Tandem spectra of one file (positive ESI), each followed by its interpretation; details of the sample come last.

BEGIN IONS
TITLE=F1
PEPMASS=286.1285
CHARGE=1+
82.0653 5 C5H8N+
100.0757 7 C5H10NO+
115.0755 41 C6H11O2+
166.0863 4 C9H12NO2+
176.0711 4 C10H10NO2+
194.0811 16 C10H12NO3+ loss of C3H8O3
208.0975 7 C11H14NO3+ loss of C2H6O3
226.1077 92 C11H16NO4+ loss of C2H4O2
233.1171 3
236.0919 6 C12H14NO4+ loss of CH6O2
240.1235 4 C12H18NO4+ loss of CH2O2
240.1724 3
251.1285 3
254.1031 10 C12H16NO5+ loss of CH4O
268.1182 25 C13H18NO5+ loss of H2O
286.1284 100 C13H20NO6+ (precursor)
END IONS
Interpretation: Ion formula C13H20NO6+; adduct and structure open. Elutes at 228 s.

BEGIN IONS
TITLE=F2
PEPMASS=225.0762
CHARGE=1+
95.0493 5 C6H7O+
100.1121 4
105.0699 4 C8H9+
107.0857 4
109.0649 6 C7H9O+
119.0856 4
123.0441 3
123.0806 4
124.0759 4
137.0599 7 C8H9O2+ loss of C3H4O3
145.1014 3
147.0807 3
151.0758 4
165.0549 61 C9H9O3+ loss of C2H4O2
165.0912 8
171.0291 10 C7H7O5+ loss of C4H6
179.0703 3
184.0970 4
193.0498 100 C10H9O4+ loss of CH4O
207.0291 4
211.0604 5 C10H11O5+ loss of CH2
225.0762 5 C11H13O5+ (precursor)
END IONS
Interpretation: Ion formula C11H13O5+; adduct and structure open. Elutes at 234 s.

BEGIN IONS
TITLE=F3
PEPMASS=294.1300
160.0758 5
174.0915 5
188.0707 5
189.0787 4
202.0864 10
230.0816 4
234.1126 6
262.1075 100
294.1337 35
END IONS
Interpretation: Unknown. Elutes at 235 s.

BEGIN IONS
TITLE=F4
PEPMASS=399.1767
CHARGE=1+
168.0658 8 C8H10NO3+
214.0865 5 C13H12NO2+
229.0988 4
231.1153 7
245.1304 6
246.1127 6 C14H16NO3+
257.0930 6
263.1396 4 C14H19N2O3+
271.1077 4 C15H15N2O3+
273.1233 15 C15H17N2O3+
275.1031 14
289.1184 19 C15H17N2O4+
291.1340 16 C15H19N2O4+
305.1493 29 C16H21N2O4+ loss of C2H6O4
306.1335 31 C16H20NO5+ loss of C2H7NO3
307.1288 31 C15H19N2O5+ loss of C3H8O3
317.1110 8
323.1605 44 C16H23N2O5+ loss of C2H4O3
335.1233 32 C16H19N2O6+ loss of C2H8O2
349.1400 10 C17H21N2O6+ loss of CH6O2
367.1506 100 C17H23N2O7+ loss of CH4O
399.1763 54 C18H27N2O8+ (precursor)
END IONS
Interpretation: Likely formula C18H26N2O8 ([M+H]+, ion C18H27N2O8+). Elutes at 237 s.

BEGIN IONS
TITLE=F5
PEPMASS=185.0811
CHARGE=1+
79.0545 8 C6H7+
93.0699 6 C7H9+ loss of C2H4O4
97.0649 18 C6H9O+ loss of C3H4O3
103.0867 44
107.0492 6 C7H7O+ loss of C2H6O3
107.0856 26 C8H11+ loss of CH2O4
109.0649 7 C7H9O+ loss of C2H4O3
111.0441 12 C6H7O2+ loss of C3H6O2
111.0806 7 C7H11O+ loss of C2H2O3
121.1013 9
124.0758 9
125.0598 65 C7H9O2+ loss of C2H4O2
125.0792 31
125.0957 6
135.0441 8 C8H7O2+ loss of CH6O2
139.0757 6 C8H11O2+ loss of CH2O2
139.0948 7
149.0963 17
153.0548 100 C8H9O3+ loss of CH4O
167.0898 10
167.1069 14
185.0810 12 C9H13O4+ (precursor)
END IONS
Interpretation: Likely formula C9H12O4 ([M+H]+, ion C9H13O4+). Elutes at 239 s.

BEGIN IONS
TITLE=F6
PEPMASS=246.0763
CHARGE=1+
101.0598 7
105.0701 7 C8H9+
140.0705 4
151.0755 7
158.0602 20 C10H8NO+ loss of C3H4O3
160.0397 5 C9H6NO2+ loss of C4H6O2
165.0913 7
169.0860 4
172.0977 4
176.0706 5 C10H10NO2+ loss of C3H2O2
179.0704 4 C10H11O3+ loss of C3HNO
182.0816 10
186.0552 33 C11H8NO2+ loss of C2H4O2
188.0707 14 C11H10NO2+ loss of C2H2O2
190.0500 10 C10H8NO3+ loss of C3H4O
193.0861 4
197.0815 4
211.0969 7
214.0496 4 C12H8NO3+ loss of CH4O
218.0815 100 C12H12NO3+ loss of CO
229.1078 7
246.0759 72 C13H12NO4+ (precursor)
END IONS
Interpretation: Ion formula C13H12NO4+; adduct and structure open. Elutes at 240 s.

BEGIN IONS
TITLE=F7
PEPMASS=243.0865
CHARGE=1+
75.0444 18 C3H7O2+
95.0493 16 C6H7O+
105.0700 12 C8H9+
109.0650 11 C7H9O+
119.0857 12 C9H11+
123.0442 30 C7H7O2+
125.0600 12 C7H9O2+
137.0599 12 C8H9O2+
141.0548 23 C7H9O3+
147.0806 17 C10H11O+ loss of CH4O5
151.0392 13 C8H7O3+ loss of C3H8O3
155.0703 17 C8H11O3+ loss of C3H4O3
165.0550 35 C9H9O3+ loss of C2H6O3
165.0911 18 C10H13O2+ loss of CH2O4
169.0499 24 C8H9O4+ loss of C3H6O2
179.1065 12
183.0654 99 C9H11O4+ loss of C2H4O2
185.0813 19 C9H13O4+ loss of C2H2O2
187.0967 100 C9H15O4+ loss of C2O2
211.0602 32 C10H11O5+ loss of CH4O
215.0912 18 C10H15O5+ loss of CO
243.0880 23 C11H15O6+ (precursor)
END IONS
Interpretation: Likely formula C11H14O6 ([M+H]+, ion C11H15O6+). Elutes at 241 s.

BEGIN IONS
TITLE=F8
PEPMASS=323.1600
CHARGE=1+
84.0446 21 C4H6NO+
114.0551 6
121.0649 84 C8H9O+
138.0915 21 C8H12NO+
144.0657 100 C6H10NO3+
153.0549 5
186.0763 12 C8H12NO4+
203.1208 6
204.1022 54 C12H14NO2+
221.1298 7
245.1518 6
249.1221 5
255.1379 4
263.0559 5
263.1392 37 C14H19N2O3+ loss of C2H4O2
264.1229 5 C14H18NO4+ loss of C2H5NO
273.1219 9
273.1484 9
291.0488 5
291.1332 21
305.1457 7
323.1570 27 C16H23N2O5+ (precursor)
END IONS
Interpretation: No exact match. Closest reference: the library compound, CC(=O)NC(CCC(=O)O)C(=O)NCCc1ccc(O)cc1 ([M+H]+ 309.1445), shifted by +14.0157 (+CH2). Formula C16H22N2O5, [M+H]+. Suggests one more CH2 (methylated form or homolog). Treat the relationship as a lead only. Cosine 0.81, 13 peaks. Elutes at 242 s.

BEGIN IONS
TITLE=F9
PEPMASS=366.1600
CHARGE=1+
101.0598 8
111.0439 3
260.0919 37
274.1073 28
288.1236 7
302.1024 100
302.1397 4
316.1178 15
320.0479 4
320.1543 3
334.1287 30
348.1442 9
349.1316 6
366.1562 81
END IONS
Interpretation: Unassigned. Elutes at 242 s.

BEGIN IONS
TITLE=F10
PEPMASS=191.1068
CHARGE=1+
91.0543 9 C7H7+
93.0700 7 C7H9+ loss of C5H6O2
95.0857 4 C7H11+ loss of C5H4O2
105.0700 7 C8H9+ loss of C4H6O2
107.0856 5 C8H11+ loss of C4H4O2
117.0699 8 C9H9+ loss of C3H6O2
119.0856 8 C9H11+ loss of C3H4O2
121.1013 11 C9H13+ loss of C3H2O2
131.0856 100
135.0806 4
145.1013 49
149.0963 27 C10H13O+ loss of C2H2O
161.0964 4 C11H13O+ loss of CH2O
163.1119 22 C11H15O+ loss of CO
173.0962 18 C12H13O+ loss of H2O
191.1065 74 C12H15O2+ (precursor)
END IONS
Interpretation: Ion formula C12H15O2+; adduct and structure open. Possibly formed in the source. Elutes at 246 s.

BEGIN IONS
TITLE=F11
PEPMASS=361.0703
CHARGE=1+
90.0551 60 C3H8NO2+
129.0184 19 C5H5O4+
140.0344 19 C6H6NO3+
154.0499 12 C7H8NO3+
165.0662 31 C8H9N2O2+
185.0815 11 C9H13O4+
186.0221 43 C7H8NO3S+
193.0611 35 C9H9N2O3+
200.0380 54 C8H10NO3S+
209.0563 28 C9H9N2O4+
211.0720 16 C9H11N2O4+
213.0333 27 C8H9N2O3S+
240.1595 49
255.0427 23 C10H11N2O4S+
269.0767 73 C11H13N2O6+ loss of C2H4O2S
271.0920 13 C11H15N2O6+ loss of C2H2O2S
283.0390 18 C11H11N2O5S+ loss of C2H6O3
301.0490 63 C11H13N2O6S+ loss of C2H4O2
315.0644 56 C12H15N2O6S+ loss of CH2O2
329.1130 12
329.1504 12
361.0707 100 C13H17N2O8S+ (precursor)
END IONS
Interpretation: Best ion formula, uncertain: C13H17N2O8S+. Elutes at 250 s.

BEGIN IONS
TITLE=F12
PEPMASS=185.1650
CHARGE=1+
79.0544 5 C6H7+
81.0701 4 C6H9+
83.0857 6 C6H11+
85.0649 4 C5H9O+
93.0700 6 C7H9+ loss of C3H12N2O
95.0856 4 C7H11+ loss of C3H10N2O
97.0649 6 C6H9O+ loss of C4H12N2
103.0866 58 C4H11N2O+ loss of C6H10
107.0492 4
107.0856 13 C8H11+ loss of C2H10N2O
109.0649 5
111.0441 7
111.0805 5 C7H11O+ loss of C3H10N2
121.1013 5 C9H13+ loss of CH8N2O
125.0598 13
125.0962 9 C8H13O+ loss of C2H8N2
135.0442 4
135.0804 4
153.0548 19
153.0911 11
167.1068 6
185.1650 100 C10H21N2O+ (precursor)
END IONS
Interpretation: Ion formula C10H21N2O+; adduct and structure open. Elutes at 251 s.

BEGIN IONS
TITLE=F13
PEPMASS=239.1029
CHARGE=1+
105.0700 1
133.0649 1
133.0760 3 C8H9N2+
134.0839 1
137.0601 1
145.0759 1 C9H9N2+ loss of C2H6O4
147.0553 2 C8H7N2O+ loss of C3H8O3
161.0711 27 C9H9N2O+ loss of C2H6O3
161.0960 1
179.0822 7 C9H11N2O2+ loss of C2H4O2
180.0894 5 C9H12N2O2+•
189.0663 4 C10H9N2O2+ loss of CH6O2
193.0979 5 C10H13N2O2+ loss of CH2O2
194.1047 2
207.0772 11 C10H11N2O3+ loss of CH4O
221.0929 12 C11H13N2O3+ loss of H2O
221.1165 1
239.1030 100 C11H15N2O4+ (precursor)
END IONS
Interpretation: Likely formula C11H14N2O4 ([M+H]+, ion C11H15N2O4+). Elutes at 252 s.
Ranked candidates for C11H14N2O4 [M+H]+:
- 3-[5-(3-methoxy-3-oxopropyl)pyrazin-2-yl]propanoic acid, COC(=O)CCc1cnc(CCC(=O)O)cn1 (0.17)
- something else (0.83)

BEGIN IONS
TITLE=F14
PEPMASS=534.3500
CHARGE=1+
87.0443 16 C4H7O2+
89.0599 100 C4H9O2+
95.0491 3
101.0600 3
103.0391 7 C4H7O3+
131.0707 4 C6H11O3+
133.0861 80 C6H13O3+
177.1124 23 C8H17O4+
447.3501 4
499.1632 3
503.3115 13
516.2051 4
534.3484 6 C23H52NO12+ (precursor)
END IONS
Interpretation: Likely formula C23H48O12 ([M+NH4]+, ion C23H52NO12+). Elutes at 255 s.
Ranked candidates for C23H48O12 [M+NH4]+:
- CC(O)COCCOCCOCCOCCOCCOCCOCCOCCOCCOCCO (0.30)
- COCCOCCOCCOCCOCCOCCOCCOCCOCCOCCOCCO (0.28)
- OCCCOCCOCCOCCOCCOCCOCCOCCOCCOCCOCCO (0.12)
- CC(CO)OCCOCCOCCOCCOCCOCCOCCOCCOCCOCCO (in silico) (0.03)
- something else (0.27)

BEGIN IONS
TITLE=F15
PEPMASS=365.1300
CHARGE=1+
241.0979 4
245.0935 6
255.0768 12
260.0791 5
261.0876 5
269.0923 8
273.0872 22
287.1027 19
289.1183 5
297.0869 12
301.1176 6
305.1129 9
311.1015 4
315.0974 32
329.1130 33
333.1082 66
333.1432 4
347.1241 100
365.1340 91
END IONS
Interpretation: No annotation. Elutes at 256 s.

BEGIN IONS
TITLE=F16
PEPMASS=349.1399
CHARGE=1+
152.0709 4
162.0551 6 C9H8NO2+
198.0914 5 C13H12NO+
215.1204 5
226.0873 6 C14H12NO2+
227.0819 4 C13H11N2O2+
229.0979 16 C13H13N2O2+
243.1134 23 C14H15N2O2+
245.0925 20 C13H13N2O3+
253.0981 6 C15H13N2O2+ loss of C2H8O4
257.0926 16 C14H13N2O3+ loss of C3H8O3
259.1082 7 C14H15N2O3+ loss of C3H6O3
271.1078 100 C15H15N2O3+ loss of C2H6O3
281.0922 16 C16H13N2O3+ loss of CH8O3
287.1028 23 C15H15N2O4+ loss of C2H6O2
289.1185 9 C15H17N2O4+ loss of C2H4O2
299.1026 69 C16H15N2O4+ loss of CH6O2
317.1126 10 C16H17N2O5+ loss of CH4O
317.1490 4
319.1288 4
331.1278 11
349.1375 13 C17H21N2O6+ (precursor)
END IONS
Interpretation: Ion formula C17H21N2O6+; adduct and structure open. Elutes at 263 s.

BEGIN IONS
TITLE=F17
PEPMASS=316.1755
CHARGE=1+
87.0442 12 C4H7O2+
93.0701 9 C7H9+
109.0648 8 C7H9O+
115.0391 100 C5H7O3+
121.1012 13 C9H13+
123.0806 16 C8H11O+
131.0856 12
142.0866 9 C7H12NO2+
148.1123 27 C10H14N+
149.0963 61 C10H13O+
166.1229 94 C10H16NO+
167.1067 11 C10H15O2+
203.1068 12 C13H15O2+
213.0912 8 C14H13O2+
231.1020 13 C14H15O3+ loss of CH11NO3
248.1283 20 C14H18NO3+ loss of CH8O3
249.1126 11 C14H17O4+ loss of CH9NO2
263.1280 19 C15H19O4+ loss of 2 H2O + NH3
280.1545 72 C15H22NO4+ loss of 2 H2O
281.1385 16 C15H21O5+ loss of H2O + NH3
284.1117 16
298.1642 19 C15H24NO5+ loss of H2O
END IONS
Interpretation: Ion formula C15H26NO6+; adduct and structure open. Elutes at 263 s.

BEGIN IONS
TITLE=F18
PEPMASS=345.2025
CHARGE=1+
86.0602 58 C4H8NO+
87.0444 5 C4H7O2+
95.0492 6 C6H7O+
97.0651 7 C6H9O+
99.0441 5 C5H7O2+
100.0758 8 C5H10NO+
101.0599 39 C5H9O2+
104.1072 9 C5H14NO+
114.0915 57 C6H12NO+
115.0391 22 C5H7O3+
118.0864 19 C5H12NO2+
142.0864 19 C7H12NO2+
182.1175 6 C10H16NO2+
191.0828 8
196.0971 7 C10H14NO3+
205.1226 5 C13H17O2+
214.1093 9
214.1440 100 C11H20NO3+
281.1512 9
309.1812 6 C16H25N2O4+ loss of 2 H2O
313.1770 57 C15H25N2O5+ loss of CH4O
327.1962 8
END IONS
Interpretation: Likely formula C16H28N2O6 ([M+H]+, ion C16H29N2O6+). Elutes at 271 s.

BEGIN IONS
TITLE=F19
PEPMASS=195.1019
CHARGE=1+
79.0544 4 C6H7+
91.0543 5 C7H7+
93.0700 7 C7H9+
105.0700 5 C8H9+ loss of C3H6O3
107.0492 3 C7H7O+ loss of C4H8O2
107.0857 13 C8H11+ loss of C3H4O3
109.0649 47 C7H9O+ loss of C4H6O2
109.1013 3
111.0443 3 C6H7O2+ loss of C5H8O
121.0650 5 C8H9O+ loss of C3H6O2
121.1013 29 C9H13+ loss of C2H2O3
131.0856 12
135.0444 4
135.0805 24 C9H11O+ loss of C2H4O2
137.0598 4
149.0963 100 C10H13O+ loss of CH2O2
153.0548 7
159.0807 6 C11H11O+ loss of 2 H2O
163.0756 3
177.0912 56 C11H13O2+ loss of H2O
195.1016 49 C11H15O3+ (precursor)
END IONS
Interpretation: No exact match. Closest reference: Terrecyclic Acid, C=C1C(=O)CC2C3CCC(C(=O)O)C12CC3(C)C ([M+H]+ 249.1485), shifted by -54.0470 (-C4H6). So [M+H]+ of C11H14O3. The formula is firmer than the structure. Elutes at 271 s.

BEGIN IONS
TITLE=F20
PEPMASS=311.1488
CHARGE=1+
121.0648 19 C8H9O+
145.1013 16
159.1172 16 C12H15+
167.0704 23 C9H11O3+
173.0964 17 C12H13O+
177.0912 20 C11H13O2+
179.0706 18 C10H11O3+
187.1121 23 C13H15O+
191.1059 15
195.1015 16 C11H15O3+
205.1216 21 C13H17O2+
215.1065 25 C14H15O2+ loss of C2H8O4
229.1221 19 C15H17O2+ loss of CH6O4
233.1161 48
247.1327 100 C15H19O3+ loss of CH2O2 + H2O
251.1273 25 C14H19O4+ loss of C2H4O2
257.1176 21 C16H17O3+ loss of 3 H2O
275.1277 86 C16H19O4+ loss of 2 H2O
279.1339 24
293.1380 97 C16H21O5+ loss of H2O
294.1358 15
311.1522 43 C16H23O6+ (precursor)
END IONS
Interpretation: Likely formula C16H22O6 ([M+H]+, ion C16H23O6+). Elutes at 272 s.

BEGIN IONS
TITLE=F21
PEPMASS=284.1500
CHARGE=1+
95.0492 7 C6H7O+
95.0856 5 C7H11+
97.0649 5 C6H9O+
99.0442 46 C5H7O2+
109.0649 22 C7H9O+
127.0391 12 C6H7O3+
127.0755 5 C7H11O2+
137.0599 21 C8H9O2+
151.0755 40 C9H11O2+
153.0549 13 C8H9O3+
157.1014 7 C12H13+
159.1172 5 C12H15+
175.1119 11 C12H15O+
185.0964 10 C13H13O+ loss of CH9NO4
187.1117 7 C13H15O+ loss of CH7NO4
189.0911 13 C12H13O2+ loss of C2H9NO3
203.1069 35 C13H15O2+ loss of CH7NO3
213.0914 13 C14H13O2+ loss of H9NO3
221.1176 10 C13H17O3+ loss of CH5NO2
231.1019 74 C14H15O3+ loss of 2 H2O + NH3
249.1124 100 C14H17O4+ loss of H2O + NH3
267.1228 100 C14H19O5+ loss of NH3
END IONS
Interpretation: Likely formula C14H18O5 ([M+NH4]+, ion C14H22NO5+). Elutes at 277 s.

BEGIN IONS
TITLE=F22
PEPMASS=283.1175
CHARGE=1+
111.0442 7 C6H7O2+
124.0760 4
135.0441 4
141.0550 5 C7H9O3+
148.0522 5
161.0601 4 C10H9O2+
163.0755 15 C10H11O2+
176.0469 5
177.0547 5 C10H9O3+
191.0704 72 C11H11O3+ loss of C3H8O3
205.0858 6 C12H13O3+ loss of C2H6O3
207.1018 30 C12H15O3+ loss of C2H4O3
209.0447 4 C10H9O5+ loss of C4H10O
219.0655 28 C12H11O4+ loss of C2H8O2
223.0247 4
223.0622 4
223.0965 21 C12H15O4+ loss of C2H4O2
236.0683 4
237.0754 5 C12H13O5+ loss of C2H6O
251.0915 100 C13H15O5+ loss of CH4O
269.1020 51 C13H17O6+ loss of CH2
283.1138 13
END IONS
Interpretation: Likely formula C14H18O6 ([M+H]+, ion C14H19O6+). Elutes at 279 s.

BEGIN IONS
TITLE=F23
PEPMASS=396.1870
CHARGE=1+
83.0494 8 C5H7O+
87.0443 4
99.0442 8 C5H7O2+
103.0755 4
111.0442 17 C6H7O2+
117.0547 100 C5H9O3+
129.0548 4 C6H9O3+
155.0705 5 C8H11O3+
245.1022 15 C11H17O6+
379.1612 8 C16H27O10+ loss of NH3
END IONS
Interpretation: Likely formula C16H26O10 ([M+NH4]+, ion C16H30NO10+). Elutes at 280 s.

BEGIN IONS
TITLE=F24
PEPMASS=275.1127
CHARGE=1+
85.0285 4
87.0442 5 C4H7O2+
101.0599 100 C5H9O2+
105.0700 3
111.0442 64 C6H7O2+
113.0235 5 C5H5O3+
119.0859 3
139.0026 4
147.0803 3
155.0342 16 C7H7O4+
157.0142 5 C6H5O5+
157.0499 68 C7H9O4+
159.1173 3
161.0962 3
183.0292 33
201.0395 40 C8H9O6+ loss of C4H10O
207.1016 3
213.1124 30 C11H17O4+ loss of CH2O3
243.1132 7
257.1022 20 C12H17O6+ loss of H2O
END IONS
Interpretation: Ion formula C12H19O7+; adduct and structure open. Elutes at 281 s.

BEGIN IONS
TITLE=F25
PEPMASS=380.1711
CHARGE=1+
101.0599 3
274.1074 47 C15H16NO4+
288.1227 20 C16H18NO4+ loss of C3H8O3
316.1182 100 C17H18NO5+ loss of C2H8O2
348.1452 22 C18H22NO6+ loss of CH4O
380.1705 64 C19H26NO7+ (precursor)
END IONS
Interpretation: Ion formula C19H26NO7+; adduct and structure open. Elutes at 282 s.

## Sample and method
Source given for the study: environmental samples
MS platform: Q Exactive
Preparation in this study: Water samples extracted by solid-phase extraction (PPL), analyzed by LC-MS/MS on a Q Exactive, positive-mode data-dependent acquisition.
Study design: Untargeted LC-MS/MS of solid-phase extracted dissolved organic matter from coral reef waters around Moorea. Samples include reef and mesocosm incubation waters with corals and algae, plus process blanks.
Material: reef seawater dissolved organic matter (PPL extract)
Setting: coral reef, Moorea
Extract: solid-phase extraction (PPL)
Title: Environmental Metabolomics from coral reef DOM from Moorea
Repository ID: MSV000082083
